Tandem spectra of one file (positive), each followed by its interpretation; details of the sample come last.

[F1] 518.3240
mass=86.0969, ab=69, id=C5H12N+ / mass=104.1072, ab=808, id=C5H14NO+ / mass=184.0731, ab=999, id=C5H15NO4P+ / mass=500.3134, ab=93, id=C26H47NO6P+ (loss of H2O) / mass=518.3235, ab=287, id=precursor
Annotation?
Fragments are those of a lysophosphatidylcholine. Mass fits LPC 18:3, C26H48NO7P, as [M+H]+. Double-bond position and branching are not determined. Retention 7.6 min.

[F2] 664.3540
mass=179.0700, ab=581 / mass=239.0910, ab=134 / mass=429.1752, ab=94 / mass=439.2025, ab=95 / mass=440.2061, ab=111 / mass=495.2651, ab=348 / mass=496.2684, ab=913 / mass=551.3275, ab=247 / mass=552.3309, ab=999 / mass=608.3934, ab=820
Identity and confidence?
Unknown. Retention 7.6 min.

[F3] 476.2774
mass=62.0607, ab=261, id=C2H8NO+ / mass=81.0704, ab=65, id=C6H9+ / mass=93.0701, ab=48, id=C7H9+ / mass=95.0859, ab=72, id=C7H11+ / mass=109.1014, ab=47, id=C8H13+ / mass=121.1013, ab=50, id=C9H13+ / mass=261.2209, ab=72, id=C18H29O+ / mass=304.2632, ab=112, id=C20H34NO+ (loss of C3H9O6P) / mass=335.2574, ab=999, id=C21H35O3+ (loss of C2H8NO4P) / mass=458.2679, ab=46, id=C23H41NO6P+ (loss of H2O)
Which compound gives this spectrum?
[M+H]+ of LPE 18:3, C23H42NO7P (rule-based lipid annotation). Retention 7.6 min.

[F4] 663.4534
mass=439.2026, ab=210, id=C26H32O4P+ / mass=495.2653, ab=999, id=C30H40O4P+ (loss of C12H24) / mass=551.3278, ab=683, id=C34H48O4P+ (loss of C8H16) / mass=607.3904, ab=357, id=C38H56O4P+ (loss of C4H8) / mass=663.4515, ab=119, id=precursor
What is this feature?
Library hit: Tris(2,4-di-tert-butylphenyl)phosphate; C42H63O4P; [M+H]+; CC(C)(C)c1ccc(OP(=O)(Oc2ccc(C(C)(C)C)cc2C(C)(C)C)Oc2ccc(C(C)(C)C)cc2C(C)(C)C)c(C(C)(C)C)c1. (Organic acids and derivatives > Organic phosphoric acids and derivatives). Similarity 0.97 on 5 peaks. Retention 7.7 min.

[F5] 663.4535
mass=439.2028, ab=225, id=C26H32O4P+ / mass=495.2652, ab=999, id=C30H40O4P+ (loss of C12H24) / mass=551.3279, ab=653, id=C34H48O4P+ (loss of C8H16) / mass=607.3906, ab=359, id=C38H56O4P+ (loss of C4H8) / mass=663.4554, ab=120, id=precursor
What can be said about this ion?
Putatively Tris(2,4-di-tert-butylphenyl)phosphate (C42H63O4P, [M+H]+): CC(C)(C)c1ccc(OP(=O)(Oc2ccc(C(C)(C)C)cc2C(C)(C)C)Oc2ccc(C(C)(C)C)cc2C(C)(C)C)c(C(C)(C)C)c1 A positional isomer or stereoisomer could give the same spectrum. Belongs to Organic acids and derivatives / Organic phosphoric acids and derivatives. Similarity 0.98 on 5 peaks. Retention 7.6 min.

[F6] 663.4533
mass=439.2027, ab=218, id=C26H32O4P+ / mass=495.2652, ab=999, id=C30H40O4P+ (loss of C12H24) / mass=551.3278, ab=686, id=C34H48O4P+ (loss of C8H16) / mass=607.3903, ab=370, id=C38H56O4P+ (loss of C4H8) / mass=663.4529, ab=106, id=precursor
Annotation?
Tris(2,4-di-tert-butylphenyl)phosphate, C42H63O4P, [M+H]+, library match (level 2). SMILES CC(C)(C)c1ccc(OP(=O)(Oc2ccc(C(C)(C)C)cc2C(C)(C)C)Oc2ccc(C(C)(C)C)cc2C(C)(C)C)c(C(C)(C)C)c1. Class: Organic phosphoric acids and derivatives. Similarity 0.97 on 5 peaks. Retention 7.8 min.

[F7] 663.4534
mass=439.2029, ab=235, id=C26H32O4P+ / mass=495.2650, ab=999, id=C30H40O4P+ (loss of C12H24) / mass=551.3276, ab=647, id=C34H48O4P+ (loss of C8H16) / mass=607.3904, ab=350, id=C38H56O4P+ (loss of C4H8) / mass=663.4542, ab=110, id=precursor
Which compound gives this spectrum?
[M+H]+ of Tris(2,4-di-tert-butylphenyl)phosphate (C42H63O4P); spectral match. c1cc(C(C)(C)C)cc(C(C)(C)C)c1OP(=O)(Oc1ccc(C(C)(C)C)cc1C(C)(C)C)Oc1ccc(C(C)(C)C)cc1C(C)(C)C. Class: Organic acids and derivatives > Organic phosphoric acids and derivatives. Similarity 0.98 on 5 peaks. Retention 7.6 min.

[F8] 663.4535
mass=439.2022, ab=232, id=C26H32O4P+ / mass=495.2652, ab=999, id=C30H40O4P+ (loss of C12H24) / mass=551.3277, ab=675, id=C34H48O4P+ (loss of C8H16) / mass=607.3901, ab=362, id=C38H56O4P+ (loss of C4H8) / mass=663.4537, ab=114, id=precursor
Annotation?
Putatively Tris(2,4-di-tert-butylphenyl)phosphate (C42H63O4P, [M+H]+): CC(C)(C)c1ccc(OP(=O)(Oc2ccc(C(C)(C)C)cc2C(C)(C)C)Oc2ccc(C(C)(C)C)cc2C(C)(C)C)c(C(C)(C)C)c1. Compound class: Organic acids and derivatives / Organic phosphoric acids and derivatives. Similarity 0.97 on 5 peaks. Retention 7.6 min.

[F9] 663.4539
mass=439.2027, ab=210, id=C26H32O4P+ / mass=495.2651, ab=999, id=C30H40O4P+ (loss of C12H24) / mass=551.3278, ab=657, id=C34H48O4P+ (loss of C8H16) / mass=607.3901, ab=382, id=C38H56O4P+ (loss of C4H8) / mass=663.4562, ab=125, id=precursor
Best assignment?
Neutral formula C42H63O4P ([M+H]+); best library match Tris(2,4-di-tert-butylphenyl)phosphate, SMILES CC(C)(C)c1ccc(OP(=O)(Oc2ccc(C(C)(C)C)cc2C(C)(C)C)Oc2ccc(C(C)(C)C)cc2C(C)(C)C)c(C(C)(C)C)c1. Class: Organic phosphoric acids and derivatives. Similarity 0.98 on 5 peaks. Retention 7.5 min.

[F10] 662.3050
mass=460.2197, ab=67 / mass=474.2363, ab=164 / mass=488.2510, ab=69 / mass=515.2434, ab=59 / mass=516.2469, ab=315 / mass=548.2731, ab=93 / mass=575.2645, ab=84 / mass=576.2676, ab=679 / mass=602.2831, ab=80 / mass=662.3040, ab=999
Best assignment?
No annotation. Retention 7.7 min.

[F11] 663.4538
mass=439.2027, ab=217, id=C26H32O4P+ / mass=495.2654, ab=999, id=C30H40O4P+ (loss of C12H24) / mass=551.3278, ab=656, id=C34H48O4P+ (loss of C8H16) / mass=607.3900, ab=334, id=C38H56O4P+ (loss of C4H8) / mass=663.4561, ab=120, id=precursor
Identity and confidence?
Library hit: Tris(2,4-di-tert-butylphenyl)phosphate; C42H63O4P; [M+H]+; CC(C)(C)c1ccc(OP(=O)(Oc2ccc(C(C)(C)C)cc2C(C)(C)C)Oc2ccc(C(C)(C)C)cc2C(C)(C)C)c(C(C)(C)C)c1. Compound class: Organic acids and derivatives / Organic phosphoric acids and derivatives. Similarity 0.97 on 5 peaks. Retention 7.5 min.

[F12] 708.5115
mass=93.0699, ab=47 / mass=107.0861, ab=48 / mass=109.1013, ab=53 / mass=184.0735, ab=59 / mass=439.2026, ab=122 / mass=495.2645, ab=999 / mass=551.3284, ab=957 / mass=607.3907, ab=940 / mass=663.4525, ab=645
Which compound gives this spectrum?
Unknown. Retention 7.6 min.

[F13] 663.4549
mass=439.2025, ab=225, id=C26H32O4P+ / mass=495.2652, ab=999, id=C30H40O4P+ (loss of C12H24) / mass=551.3278, ab=688, id=C34H48O4P+ (loss of C8H16) / mass=577.2693, ab=45 / mass=607.3904, ab=368, id=C38H56O4P+ (loss of C4H8) / mass=663.4531, ab=115, id=precursor
Which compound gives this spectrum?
[M+H]+, C42H63O4P, CC(C)(C)c1ccc(OP(=O)(Oc2ccc(C(C)(C)C)cc2C(C)(C)C)Oc2ccc(C(C)(C)C)cc2C(C)(C)C)c(C(C)(C)C)c1, Tris(2,4-di-tert-butylphenyl)phosphate [level 2]. (Organic acids and derivatives / Organic phosphoric acids and derivatives). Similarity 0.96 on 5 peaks. Retention 7.7 min.

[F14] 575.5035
mass=57.0706, ab=227, id=C4H9+ / mass=67.0549, ab=231, id=C5H7+ / mass=71.0861, ab=214, id=C5H11+ / mass=81.0704, ab=347, id=C6H9+ / mass=83.0860, ab=204, id=C6H11+ / mass=85.1017, ab=153, id=C6H13+ / mass=95.0859, ab=421, id=C7H11+ / mass=109.1013, ab=246, id=C8H13+ / mass=123.1169, ab=146, id=C9H15+ / mass=575.5025, ab=999, id=precursor
What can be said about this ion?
Likely formula C37H68O5 ([M+H-H2O]+, ion C37H67O4+). Likely class: Glycerolipids. Confidence 0.95. Retention 7.5 min.

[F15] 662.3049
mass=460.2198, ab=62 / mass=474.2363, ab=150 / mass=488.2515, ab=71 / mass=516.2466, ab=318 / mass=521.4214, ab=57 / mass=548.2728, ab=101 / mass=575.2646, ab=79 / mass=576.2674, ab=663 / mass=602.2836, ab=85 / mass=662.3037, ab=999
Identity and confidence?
No confident match or formula. Retention 7.7 min.

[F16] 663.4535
mass=439.2028, ab=222, id=C26H32O4P+ / mass=495.2650, ab=999, id=C30H40O4P+ (loss of C12H24) / mass=551.3276, ab=647, id=C34H48O4P+ (loss of C8H16) / mass=607.3901, ab=328, id=C38H56O4P+ (loss of C4H8) / mass=663.4556, ab=102, id=precursor
Best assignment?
C42H63O4P, seen as [M+H]+. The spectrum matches Tris(2,4-di-tert-butylphenyl)phosphate, C(C)(C)(C)c1cc(C(C)(C)C)ccc1OP(=O)(Oc1ccc(C(C)(C)C)cc1C(C)(C)C)Oc1ccc(C(C)(C)C)cc1C(C)(C)C (MSI level 2). (Organic acids and derivatives / Organic phosphoric acids and derivatives). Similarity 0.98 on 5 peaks. Possibly an in-source product of F12. Retention 7.6 min.

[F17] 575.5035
mass=57.0706, ab=245, id=C4H9+ / mass=67.0548, ab=254, id=C5H7+ / mass=71.0862, ab=220, id=C5H11+ / mass=81.0704, ab=366, id=C6H9+ / mass=83.0859, ab=203, id=C6H11+ / mass=85.1015, ab=150, id=C6H13+ / mass=95.0859, ab=420, id=C7H11+ / mass=109.1013, ab=273, id=C8H13+ / mass=123.1168, ab=168, id=C9H15+ / mass=575.5024, ab=999, id=precursor
Which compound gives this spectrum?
Likely formula C37H68O5 ([M+H-H2O]+, ion C37H67O4+). Likely class: Glycerolipids. Confidence 0.95. Retention 7.6 min.

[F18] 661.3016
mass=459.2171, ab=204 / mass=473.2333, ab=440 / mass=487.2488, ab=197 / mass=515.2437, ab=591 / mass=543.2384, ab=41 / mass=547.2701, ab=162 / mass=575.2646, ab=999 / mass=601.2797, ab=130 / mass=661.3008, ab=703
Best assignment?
Unknown. Retention 7.7 min.

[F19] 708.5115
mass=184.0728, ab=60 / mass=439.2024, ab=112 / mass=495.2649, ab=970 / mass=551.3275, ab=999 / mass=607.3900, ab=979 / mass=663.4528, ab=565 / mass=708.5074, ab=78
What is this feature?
No annotation. Retention 7.7 min.

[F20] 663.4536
mass=439.2031, ab=232, id=C26H32O4P+ / mass=495.2652, ab=999, id=C30H40O4P+ (loss of C12H24) / mass=551.3278, ab=651, id=C34H48O4P+ (loss of C8H16) / mass=607.3902, ab=363, id=C38H56O4P+ (loss of C4H8) / mass=663.4539, ab=123, id=precursor
Best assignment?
[M+H]+ of Tris(2,4-di-tert-butylphenyl)phosphate (C42H63O4P); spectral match. CC(C)(C)c1ccc(OP(=O)(Oc2ccc(C(C)(C)C)cc2C(C)(C)C)Oc2ccc(C(C)(C)C)cc2C(C)(C)C)c(C(C)(C)C)c1. Belongs to Organic phosphoric acids and derivatives. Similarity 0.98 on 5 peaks. Retention 7.5 min.

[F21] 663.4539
mass=439.2027, ab=238, id=C26H32O4P+ / mass=495.2651, ab=999, id=C30H40O4P+ (loss of C12H24) / mass=551.3276, ab=658, id=C34H48O4P+ (loss of C8H16) / mass=607.3904, ab=361, id=C38H56O4P+ (loss of C4H8) / mass=663.4557, ab=114, id=precursor
Annotation?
Tris(2,4-di-tert-butylphenyl)phosphate, C42H63O4P, [M+H]+, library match (level 2). SMILES CC(C)(C)c1cc(C(C)(C)C)ccc1OP(=O)(Oc1ccc(C(C)(C)C)cc1C(C)(C)C)Oc1ccc(C(C)(C)C)cc1C(C)(C)C. Compound class: Organic acids and derivatives > Organic phosphoric acids and derivatives. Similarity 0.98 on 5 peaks. Retention 7.6 min.

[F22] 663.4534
mass=439.2025, ab=223, id=C26H32O4P+ / mass=495.2652, ab=999, id=C30H40O4P+ (loss of C12H24) / mass=551.3278, ab=611, id=C34H48O4P+ (loss of C8H16) / mass=607.3903, ab=357, id=C38H56O4P+ (loss of C4H8) / mass=663.4532, ab=106, id=precursor
Best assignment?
Level 2: Tris(2,4-di-tert-butylphenyl)phosphate | C42H63O4P | [M+H]+ | O(c1ccc(C(C)(C)C)cc1C(C)(C)C)P(=O)(Oc1ccc(C(C)(C)C)cc1C(C)(C)C)Oc1ccc(C(C)(C)C)cc1C(C)(C)C. Class: Organic phosphoric acids and derivatives. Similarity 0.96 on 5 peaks. Retention 7.7 min.

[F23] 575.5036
mass=57.0706, ab=209, id=C4H9+ / mass=67.0549, ab=184, id=C5H7+ / mass=69.0705, ab=163, id=C5H9+ / mass=71.0861, ab=211, id=C5H11+ / mass=81.0704, ab=356, id=C6H9+ / mass=83.0860, ab=184, id=C6H11+ / mass=95.0859, ab=418, id=C7H11+ / mass=109.1014, ab=250, id=C8H13+ / mass=123.1170, ab=140, id=C9H15+ / mass=575.5023, ab=999, id=precursor
Identity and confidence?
Likely formula C37H68O5 ([M+H-H2O]+, ion C37H67O4+). Likely class: Glycerolipids. Confidence 0.95. Retention 7.5 min.

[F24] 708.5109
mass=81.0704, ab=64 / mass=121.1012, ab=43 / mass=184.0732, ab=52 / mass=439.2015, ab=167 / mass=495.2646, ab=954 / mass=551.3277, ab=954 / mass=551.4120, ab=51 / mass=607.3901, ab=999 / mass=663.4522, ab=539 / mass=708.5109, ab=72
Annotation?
Unknown. Retention 7.6 min.

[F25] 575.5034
mass=57.0706, ab=207, id=C4H9+ / mass=67.0549, ab=230, id=C5H7+ / mass=71.0861, ab=197, id=C5H11+ / mass=81.0704, ab=355, id=C6H9+ / mass=83.0860, ab=156, id=C6H11+ / mass=85.1016, ab=150, id=C6H13+ / mass=95.0859, ab=370, id=C7H11+ / mass=109.1014, ab=291, id=C8H13+ / mass=123.1167, ab=132, id=C9H15+ / mass=575.5030, ab=999, id=precursor
Best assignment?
Likely formula C37H68O5 ([M+H-H2O]+, ion C37H67O4+). Likely class: Glycerolipids. Confidence 0.95. Retention 7.5 min.

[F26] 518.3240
mass=86.0967, ab=49, id=C5H12N+ / mass=104.1072, ab=779, id=C5H14NO+ / mass=184.0731, ab=999, id=C5H15NO4P+ / mass=500.3119, ab=85 / mass=518.3237, ab=223, id=precursor
What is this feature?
lysophosphatidylcholine; LPC 18:3; C26H48NO7P; [M+H]+. Retention 7.6 min.

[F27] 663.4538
mass=439.2021, ab=215 / mass=495.2651, ab=999, id=C30H40O4P+ (loss of C12H24) / mass=551.3279, ab=642, id=C34H48O4P+ (loss of C8H16) / mass=607.3897, ab=368, id=C38H56O4P+ (loss of C4H8) / mass=663.4529, ab=135, id=precursor
Best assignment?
Tris(2,4-di-tert-butylphenyl)phosphate, C42H63O4P, [M+H]+, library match (level 2). SMILES CC(C)(C)c1ccc(OP(=O)(Oc2ccc(C(C)(C)C)cc2C(C)(C)C)Oc2ccc(C(C)(C)C)cc2C(C)(C)C)c(C(C)(C)C)c1 Stereochemistry is not determined. Compound class: Organic phosphoric acids and derivatives. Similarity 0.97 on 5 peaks. Retention 7.4 min.

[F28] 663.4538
mass=439.2027, ab=216, id=C26H32O4P+ / mass=495.2651, ab=999, id=C30H40O4P+ (loss of C12H24) / mass=551.3278, ab=645, id=C34H48O4P+ (loss of C8H16) / mass=607.3901, ab=359, id=C38H56O4P+ (loss of C4H8) / mass=663.4558, ab=111, id=precursor
What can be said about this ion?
Putatively Tris(2,4-di-tert-butylphenyl)phosphate (C42H63O4P, [M+H]+): c1cc(OP(=O)(Oc2ccc(C(C)(C)C)cc2C(C)(C)C)Oc2ccc(C(C)(C)C)cc2C(C)(C)C)c(C(C)(C)C)cc1C(C)(C)C. Belongs to Organic phosphoric acids and derivatives. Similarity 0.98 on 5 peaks. Retention 7.5 min.

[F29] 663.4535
mass=383.1400, ab=40, id=C22H24O4P+ / mass=439.2028, ab=232, id=C26H32O4P+ / mass=495.2651, ab=999, id=C30H40O4P+ (loss of C12H24) / mass=551.3277, ab=650, id=C34H48O4P+ (loss of C8H16) / mass=607.3903, ab=357, id=C38H56O4P+ (loss of C4H8) / mass=663.4526, ab=117, id=precursor
Annotation?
Neutral formula C42H63O4P ([M+H]+); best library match Tris(2,4-di-tert-butylphenyl)phosphate, SMILES CC(C)(C)c1ccc(OP(=O)(Oc2ccc(C(C)(C)C)cc2C(C)(C)C)Oc2ccc(C(C)(C)C)cc2C(C)(C)C)c(C(C)(C)C)c1. Compound class: Organic phosphoric acids and derivatives. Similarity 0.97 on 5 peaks. Retention 7.7 min.

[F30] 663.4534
mass=439.2025, ab=257, id=C26H32O4P+ / mass=495.2653, ab=999, id=C30H40O4P+ (loss of C12H24) / mass=551.3276, ab=697, id=C34H48O4P+ (loss of C8H16) / mass=607.3906, ab=360, id=C38H56O4P+ (loss of C4H8) / mass=663.4553, ab=116, id=precursor
Best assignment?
Tris(2,4-di-tert-butylphenyl)phosphate, C42H63O4P, [M+H]+, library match (level 2). SMILES CC(C)(C)c1ccc(OP(=O)(Oc2ccc(C(C)(C)C)cc2C(C)(C)C)Oc2ccc(C(C)(C)C)cc2C(C)(C)C)c(C(C)(C)C)c1. Class: Organic acids and derivatives > Organic phosphoric acids and derivatives. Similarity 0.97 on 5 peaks. Retention 7.5 min.

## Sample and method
Organism: Viburnum dentatum
Instrument: Orbitrap Fusion
Run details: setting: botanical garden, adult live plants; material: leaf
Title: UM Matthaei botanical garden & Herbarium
